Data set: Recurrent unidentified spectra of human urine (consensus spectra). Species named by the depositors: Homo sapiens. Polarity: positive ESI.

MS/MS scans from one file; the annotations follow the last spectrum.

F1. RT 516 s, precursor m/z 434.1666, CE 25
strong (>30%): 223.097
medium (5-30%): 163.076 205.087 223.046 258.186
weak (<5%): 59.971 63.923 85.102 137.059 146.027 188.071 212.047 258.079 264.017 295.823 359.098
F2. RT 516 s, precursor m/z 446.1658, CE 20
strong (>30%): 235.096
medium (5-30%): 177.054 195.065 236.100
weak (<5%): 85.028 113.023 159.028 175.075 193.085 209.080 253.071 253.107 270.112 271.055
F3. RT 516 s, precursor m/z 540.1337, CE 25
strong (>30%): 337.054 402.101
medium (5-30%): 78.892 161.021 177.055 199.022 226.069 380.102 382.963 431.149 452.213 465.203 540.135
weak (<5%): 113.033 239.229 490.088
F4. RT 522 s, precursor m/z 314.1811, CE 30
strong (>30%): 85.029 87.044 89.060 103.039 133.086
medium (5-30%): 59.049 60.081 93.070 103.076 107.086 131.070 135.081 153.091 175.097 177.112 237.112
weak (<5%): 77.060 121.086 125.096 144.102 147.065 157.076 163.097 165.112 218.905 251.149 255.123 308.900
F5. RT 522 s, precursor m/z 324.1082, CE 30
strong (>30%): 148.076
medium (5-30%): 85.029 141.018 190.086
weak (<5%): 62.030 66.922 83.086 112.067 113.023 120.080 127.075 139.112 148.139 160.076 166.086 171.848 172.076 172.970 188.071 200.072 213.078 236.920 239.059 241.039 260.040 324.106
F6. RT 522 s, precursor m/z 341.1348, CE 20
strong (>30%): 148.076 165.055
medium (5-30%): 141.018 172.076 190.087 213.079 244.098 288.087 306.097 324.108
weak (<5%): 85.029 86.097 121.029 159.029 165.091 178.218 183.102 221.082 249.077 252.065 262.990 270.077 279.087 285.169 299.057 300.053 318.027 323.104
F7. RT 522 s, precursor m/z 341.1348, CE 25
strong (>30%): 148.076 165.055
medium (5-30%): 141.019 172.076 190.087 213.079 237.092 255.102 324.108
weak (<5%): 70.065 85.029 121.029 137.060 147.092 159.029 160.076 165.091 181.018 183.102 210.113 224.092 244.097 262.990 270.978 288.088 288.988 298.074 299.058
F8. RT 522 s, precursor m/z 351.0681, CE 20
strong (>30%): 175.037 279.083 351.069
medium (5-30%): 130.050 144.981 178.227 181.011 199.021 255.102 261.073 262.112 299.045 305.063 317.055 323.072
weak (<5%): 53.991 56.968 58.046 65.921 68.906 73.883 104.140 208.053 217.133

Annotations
F1 (434.1666): C18H28NO11+; most likely C18H24O11 as [M+NH4]+. No structure assigned.
Peak assignments: 223.097 C12H15O4+ | 223.046 C7H11O8+ | 205.087 C12H13O3+ | 163.076 C10H11O2+
F2 (446.1658): C19H28NO11+; most likely C19H24O11 as [M+NH4]+. No structure assigned.
Peak assignments: 235.096 C13H15O4+ | 195.065 C10H11O4+ | 177.054 C10H9O3+ | 175.075 C11H11O2+
F3 (540.1337): C21H27NNaO14+; most likely C21H27NO14 as [M+Na]+. No structure assigned. Likely class: Organooxygen compounds.
Peak assignments: 540.135 C21H27NNaO14+ precursor | 402.101 C14H21NNaO11+ | 337.054 C13H14NaO9+ | 226.069 C8H13NNaO5+ | 199.022 C6H8NaO6+ | 177.055 C10H9O3+ | 161.021 C7H6NaO3+
F4 (314.1811): Ion formula C12H28NO8+; adduct and structure open. This ion alone may not settle the call.
Peak assignments: 177.112 C8H17O4+ | 153.091 C9H13O2+ | 147.065 C6H11O4+ | 135.081 C9H11O+ | 133.086 C6H13O3+ | 131.070 C6H11O3+ | 107.086 C8H11+ | 103.076 C5H11O2+ | 103.039 C4H7O3+ | 93.070 C7H9+ | 89.060 C4H9O2+ | 87.044 C4H7O2+ | 85.029 C4H5O2+ | 59.049 C3H7O+
F5 (324.1082): C15H18NO7+; most likely C15H17NO7 as [M+H]+. No structure assigned.
Peak assignments: 324.106 C15H18NO7+ precursor | 190.086 C11H12NO2+ | 160.076 C10H10NO+ | 148.076 C9H10NO+ | 141.018 C6H5O4+ | 85.029 C4H5O2+
F6 (341.1348): Ion formula C15H21N2O7+; adduct and structure open.
Peak assignments: 324.108 C15H18NO7+ (loss of NH3) | 306.097 C15H16NO6+ (loss of H2O + NH3) | 288.087 C15H14NO5+ (loss of 2 H2O + NH3) | 244.098 C14H14NO3+ (loss of CH7NO4) | 213.079 C13H11NO2+• | 190.087 C11H12NO2+ | 172.076 C11H10NO+ | 165.055 C9H9O3+ | 148.076 C9H10NO+ | 141.018 C6H5O4+ | 85.029 C4H5O2+
F7 (341.1348): C15H21N2O7+; most likely C15H17NO7 as [M+NH4]+. No structure assigned.
Peak assignments: 324.108 C15H18NO7+ (loss of NH3) | 213.079 C13H11NO2+• | 190.087 C11H12NO2+ | 172.076 C11H10NO+ | 165.091 C10H13O2+ | 165.055 C9H9O3+ | 148.076 C9H10NO+ | 141.019 C6H5O4+
F8 (351.0681): C14H16NaO9+; most likely C14H16O9 as [M+Na]+. No structure assigned.
Peak assignments: 351.069 C14H16NaO9+ precursor | 305.063 C13H14NaO7+ (loss of CH2O2) | 261.073 C12H14NaO5+ (loss of C2H2O4) | 199.021 C6H8NaO6+ | 181.011 C6H6NaO5+ | 175.037 C8H8NaO3+
